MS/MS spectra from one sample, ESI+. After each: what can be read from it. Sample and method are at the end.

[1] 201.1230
Tall (>33%): 86.0965 [C5H12N+ loss of C4H5NO3] / 173.1283 [C8H17N2O2+ loss of CO]. Medium (8-33%): 60.0448 [C2H6NO+ loss of C7H11NO2] / 72.0810 [C4H10N+ loss of C5H7NO3] / 74.0601 [C3H8NO+ loss of C6H9NO2] / 87.0554 [C3H7N2O+ loss of C6H10O2] / 128.1071 [C7H14NO+ loss of C2H3NO2] / 156.1017 [C8H14NO2+ loss of CH3NO] / 201.1257 [precursor]. Short (<8%): 69.0702 / 88.0394 / 101.0709 [C4H9N2O+ loss of C5H8O2] / 110.0968 / 131.9742 / 138.0912 [C8H12NO+ loss of CH5NO2] / 141.1019 [C7H13N2O+ loss of C2H4O2] / 155.9747 / 156.0793 / 177.9556 / 183.1162 / 184.1337.
-> Composition C9H17N2O3+; not identified further. Likely class: Carboxylic acids and derivatives. Eluted at 120 s.

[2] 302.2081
Tall (>33%): 70.0654 [C4H8N+] / 86.0965 [C5H12N+]. Medium (8-33%): 72.0810 [C4H10N+] / 84.0807 [C5H10N+] / 100.0505 [C3H6N3O+] / 110.0711 [C5H8N3+ loss of C9H20O4] / 143.1178 [C7H15N2O+ loss of C7H13NO3] / 157.1335 [C8H17N2O+ loss of C6H11NO3] / 185.1286 [C9H17N2O2+ loss of C5H11NO2]. Short (<8%): 84.0445 [C4H6NO+] / 129.1018 [C6H13N2O+ loss of C8H15NO3] / 130.0650 [C9H8N+ loss of C5H20N2O4] / 130.0858 [C6H12NO2+ loss of C8H16N2O2] / 144.1016 [C7H14NO2+ loss of C7H14N2O2] / 188.0698 / 195.0923 / 195.9682 / 213.9797 / 219.9688 / 233.9466 / 243.1704 [C12H23N2O3+ loss of C2H5NO] / 284.1880.
-> C14H28N3O4+; most likely C14H27N3O4 as [M+H]+. No structure assigned. Eluted at 121 s.

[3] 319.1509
Tall (>33%): 277.1291 [C13H17N4O3+ loss of CH2N2] / 302.1241 [C14H16N5O3+ loss of NH3] / 319.1510 [precursor]. Medium (8-33%): 231.0762 [C12H11N2O3+ loss of C2H8N4] / 259.1188 [C13H15N4O2+ loss of CH4N2O]. Short (<8%): 86.0964 [C5H12N+] / 132.0443 / 159.1130 [C7H15N2O2+ loss of C7H4N4O] / 173.1281 / 233.1393 [C12H17N4O+ loss of C2H2N2O2] / 278.1321 / 284.1137 [C14H14N5O2+ loss of H2O + NH3] / 303.1270.
-> Best ion formula, uncertain: C14H19N6O3+. Eluted at 121 s.

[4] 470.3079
Tall (>33%): 70.0654 [C4H8N+] / 72.0809 [C4H10N+] / 239.1500 [C11H19N4O2+] / 470.3077 [precursor]. Medium (8-33%): 84.0808 [C5H10N+] / 86.0964 [C5H12N+] / 116.0703 [C5H10NO2+] / 129.1021 [C6H13N2O+] / 197.1283 [C10H17N2O2+] / 256.1762 [C11H22N5O2+]. Short (<8%): 101.0706 [C4H9N2O+] / 110.0708 [C5H8N3+] / 211.1546 [C10H19N4O+] / 229.1536 / 240.1534 / 242.1495 [C11H20N3O3+] / 242.8914 / 338.2180 [C16H28N5O3+ loss of C5H12N2O2].
-> C21H40N7O5+; most likely C21H39N7O5 as [M+H]+. No structure assigned. Eluted at 123 s.
Possible structures for C21H39N7O5 [M+H]+ (probability): 0.15 CC(C)C(N)C(=O)NC(CCCNC(=N)N)C(=O)NC(C(=O)N1CCCC1C(=O)O)C(C)C (in silico); 0.85 other

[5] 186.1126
Tall (>33%): 72.0810 [C4H10N+ loss of C5H6O3] / 86.0965 [C5H12N+ loss of C4H4O3] / 126.0912 [C7H12NO+ loss of C2H4O2] / 168.1019 [C9H14NO2+ loss of H2O]. Medium (8-33%): 60.0448 [C2H6NO+ loss of C7H10O2] / 70.0654 [C4H8N+ loss of C5H8O3] / 71.0494 [C4H7O+ loss of C5H9NO2] / 87.0554 / 87.0996 / 114.0911 [C6H12NO+ loss of C3H4O2] / 138.0547 [C7H8NO2+ loss of C2H8O] / 140.1070 [C8H14NO+ loss of CH2O2] / 144.0657 [C6H10NO3+ loss of C3H6] / 159.1129 / 186.1127 [precursor]. Short (<8%): 84.0446 / 88.0757 [C4H10NO+ loss of C5H6O2] / 98.0603 / 108.0809 / 126.0547 [C6H8NO2+ loss of C3H8O] / 142.1224 / 157.1341.
-> Composition C9H16NO3+; not identified further. Eluted at 125 s.

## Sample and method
Organism: Homo sapiens
Mass spectrometer: Q Exactive
Preparation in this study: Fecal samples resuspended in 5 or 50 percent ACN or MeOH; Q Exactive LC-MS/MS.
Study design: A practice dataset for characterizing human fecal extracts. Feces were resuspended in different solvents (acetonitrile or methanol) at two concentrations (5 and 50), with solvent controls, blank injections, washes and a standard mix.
Sample metadata: material: feces; extract: 50% acetonitrile
Study: Fecal characterization test dataset
